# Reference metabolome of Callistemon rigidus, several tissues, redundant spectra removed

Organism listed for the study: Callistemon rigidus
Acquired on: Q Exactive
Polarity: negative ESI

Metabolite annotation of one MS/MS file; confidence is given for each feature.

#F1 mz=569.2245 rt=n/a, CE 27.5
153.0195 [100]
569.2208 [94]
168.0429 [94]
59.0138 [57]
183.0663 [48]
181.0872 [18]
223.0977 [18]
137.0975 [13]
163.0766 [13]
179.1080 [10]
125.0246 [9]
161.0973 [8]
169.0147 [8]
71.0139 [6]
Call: Not annotated.

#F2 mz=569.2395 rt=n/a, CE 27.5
164.0481 [100] "C9H8O3-•"
179.0715 [75] "C10H11O3-"
149.0246 [50] "C8H5O3-"
359.1502 [30] "C20H23O6-"
135.0455 [22] "C8H7O2-"
151.0402 [19] "C8H7O3-"
136.0169 [11] "C7H4O3-•"
61.9884 [10]
389.1605 [10] "C21H25O7-"
121.0296 [5] "C7H5O2-"
341.1392 [5] "C20H21O5-"
181.0513 [4] "C9H9O4-"
Call: Best ion formula, uncertain: C31H37O10-. (p = 0.84)

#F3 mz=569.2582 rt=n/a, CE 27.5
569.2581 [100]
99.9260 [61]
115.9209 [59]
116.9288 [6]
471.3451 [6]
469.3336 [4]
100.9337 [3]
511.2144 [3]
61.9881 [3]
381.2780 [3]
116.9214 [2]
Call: No annotation.

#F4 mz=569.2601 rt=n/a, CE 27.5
569.2620 [100] "C28H41O12- precursor"
59.0138 [80] "C2H3O2-"
227.1290 [37] "C12H19O4-"
71.0139 [20] "C3H3O2-"
551.2515 [16] "C28H39O11- (loss of H2O)"
119.0503 [15] "C8H7O-"
89.0245 [14] "C3H5O3-"
169.0143 [13] "C7H5O5-"
101.0245 [11] "C4H5O3-"
281.1037 [9] "C14H17O6-"
73.0295 [9] "C3H5O2-"
125.0245 [9] "C6H5O3-"
113.0246 [9] "C5H5O3-"
61.9883 [7]
Call: Ion C28H41O12-, likely [M-H]- of C28H42O12; structure open. (p = 0.80)

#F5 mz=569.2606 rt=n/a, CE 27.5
569.2603 [100] "C28H41O12- precursor"
169.0143 [27] "C7H5O5-"
125.0246 [20] "C6H5O3-"
123.0089 [15]
151.0038 [12]
139.0037 [6]
59.0138 [5] "C2H3O2-"
107.0139 [5]
271.0459 [5] "C11H11O8-"
71.0139 [4] "C3H3O2-"
168.0066 [4] "C7H4O5-•"
140.0116 [3] "C6H4O4-•"
211.0248 [3] "C9H7O6-"
111.0088 [3] "C5H3O3-"
Call: The ion is C28H41O12-. (p = 0.96)

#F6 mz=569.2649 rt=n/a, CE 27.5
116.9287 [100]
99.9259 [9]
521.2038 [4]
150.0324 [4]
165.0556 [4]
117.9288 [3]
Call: Not annotated.

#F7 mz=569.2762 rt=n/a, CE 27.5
333.1707 [100] "C19H25O5-"
235.0614 [48] "C12H11O5-"
207.0661 [33] "C11H11O4-"
209.0820 [29] "C11H13O4-"
111.0452 [28] "C6H7O2-"
253.0716 [28] "C12H13O6-"
181.0872 [27] "C10H13O3-"
551.2653 [25] "C32H39O8- (loss of H2O)"
343.0821 [23] "C18H15O7-"
359.1869 [17] "C21H27O5-"
333.1340 [16] "C18H21O6-"
387.2195 [12] "C23H31O5-"
195.0661 [12] "C10H11O4-"
165.0925 [11] "C10H13O2-"
Call: Best ion formula, uncertain: C32H41O9-. (p = 0.60)

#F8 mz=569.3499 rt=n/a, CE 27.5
469.3325 [100] "C30H45O4-"
99.0089 [81] "C4H3O3-"
471.3477 [13] "C30H47O4- (loss of C4H2O3)"
470.3367 [11]
569.3486 [9] "C34H49O7- precursor"
181.0871 [7] "C10H13O3-"
333.1333 [6]
453.3369 [6] "C30H45O3-"
209.0818 [5] "C11H13O4-"
78.9590 [4]
96.9697 [4]
305.1389 [4]
111.0455 [4]
61.9882 [3]
Call: The ion is C34H49O7-. (p = 1.00)
